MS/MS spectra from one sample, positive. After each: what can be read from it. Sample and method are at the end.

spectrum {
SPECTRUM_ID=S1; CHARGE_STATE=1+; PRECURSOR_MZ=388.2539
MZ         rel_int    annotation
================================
87.044     46         C4H7O2+
89.060     999        C4H9O2+
133.086    680        C6H13O3+
177.112    191        C8H17O4+
221.137    24
223.057    21
263.874    23
308.018    22
371.227    291
}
[M+NH4]+ of C16H34O9: Octaethylene glycol, OCCOCCOCCOCCOCCOCCOCCOCCO. Likely class: Organooxygen compounds. Estimated probability 0.91. RT = 3.6 min.
Candidates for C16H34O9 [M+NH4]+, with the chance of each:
- Octaethylene glycol, OCCOCCOCCOCCOCCOCCOCCOCCO (91%)
- none of these (9%)

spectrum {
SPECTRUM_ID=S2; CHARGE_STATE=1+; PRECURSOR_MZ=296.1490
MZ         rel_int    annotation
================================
80.050     44         C5H6N+
81.070     39
83.050     70         C5H7O+
88.040     73         C3H6NO2+
90.977     51
97.065     39
105.070    33
107.086    655        C8H11+
120.081    37
121.065    31
125.096    999        C8H13O+
126.055    41         C6H8NO2+
135.080    37
144.081    69         C10H10N+
154.087    68         C8H12NO2+
159.117    40
166.086    133        C9H12NO2+
173.096    31
186.128    176        C13H16N+
187.112    66         C13H15O+
204.138    310        C13H18NO+ loss of C2H4O4
205.122    41         C13H17O2+ loss of C2H5NO3
232.133    200        C14H18NO2+ loss of CH2O2 + H2O
234.149    40
250.144    392        C14H20NO3+ loss of CH2O2
260.128    41
278.139    248        C15H20NO4+ loss of H2O
296.149    644        precursor
}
Composition C15H22NO5+; not identified further. Likely class: Carboxylic acids and derivatives. Estimated probability 1.00. RT = 3.7 min

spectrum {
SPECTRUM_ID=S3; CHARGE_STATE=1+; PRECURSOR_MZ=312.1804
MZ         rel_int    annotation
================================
81.070     13
88.040     30         C3H6NO2+
105.070    10
107.085    9
109.101    9
114.055    9
119.086    10
123.117    19         C9H15+
126.055    8
133.101    13
147.117    14
161.096    9
161.132    14
164.143    22         C11H18N+
165.091    11
180.102    41         C10H14NO2+
192.102    23         C11H14NO2+
208.096    9
212.091    21         C10H14NO4+
221.154    10
226.107    139        C11H16NO4+ loss of C5H10O
230.154    11
234.149    8
238.107    28         C12H16NO4+ loss of C4H10O
248.164    145        C15H22NO2+ loss of CH2O2 + H2O
276.159    35         C16H22NO3+ loss of 2 H2O
294.170    378        C16H24NO4+ loss of H2O
312.180    999        precursor
}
Likely formula C16H25NO5 ([M+H]+, ion C16H26NO5+). Estimated probability 0.94. RT = 3.7 min

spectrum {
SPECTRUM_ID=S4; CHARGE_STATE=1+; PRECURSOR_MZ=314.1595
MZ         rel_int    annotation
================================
75.045     139        C3H7O2+
77.035     41
84.045     225        C4H6NO+
91.054     41         C7H7+
93.070     614        C7H9+
102.055    143        C4H8NO2+
107.086    41         C8H11+
109.101    78
111.081    106        C7H11O+
121.101    542        C9H13+
126.055    41
130.050    368        C5H8NO3+
133.101    46
139.112    49         C9H15O+
147.117    71
148.060    999        C5H10NO4+
149.096    74         C10H13O+
178.086    66
192.101    62
198.076    75
207.138    164
224.091    60
234.149    102
268.097    52
280.155    226
308.119    66
308.153    68
314.160    112        precursor
}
Level 3: C15H23NO6 | [M+H]+ | OC(=O)C(CCC(=O)O)NCC=C(C)CCC=C(C)C(=O)O or isomer. RT = 3.9 min

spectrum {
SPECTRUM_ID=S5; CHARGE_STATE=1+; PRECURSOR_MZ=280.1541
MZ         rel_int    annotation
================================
81.071     43         C6H9+
93.070     37         C7H9+
105.070    80         C8H9+
106.065    37         C7H8N+
107.086    44         C8H11+
109.102    267        C8H13+
119.086    111        C9H11+
120.081    38         C8H10N+
132.081    63         C9H10N+
133.102    54         C10H13+
147.081    101        C10H11O+
147.117    243        C11H15+
152.071    90         C8H10NO2+
157.101    44         C12H13+
171.117    43         C13H15+
178.086    153        C10H12NO2+
188.143    55
189.128    69         C13H17O+ loss of C2H5NO3
198.076    105        C9H12NO4+ loss of C6H10
199.112    57         C14H15O+ loss of CH7NO3
205.123    34         C13H17O2+ loss of C2H5NO2
207.138    454        C13H19O2+ loss of C2H3NO2
212.092    48         C10H14NO4+ loss of C5H8
216.138    57         C14H18NO+ loss of CH2O2 + H2O
217.123    57         C14H17O2+ loss of CH5NO2
224.092    123        C11H14NO4+ loss of C4H8
234.149    395        C14H20NO2+ loss of CH2O2
280.154    999        precursor
}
Composition C15H22NO4+; not identified further. Estimated probability 1.00. RT = 3.7 min

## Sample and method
Acquired on: Q Exactive
This injection: method: Q Exactive, positive mode, top5 DDA; run type: standard
Data set: Pseudonitzschia Cell Extracts 191228
Repository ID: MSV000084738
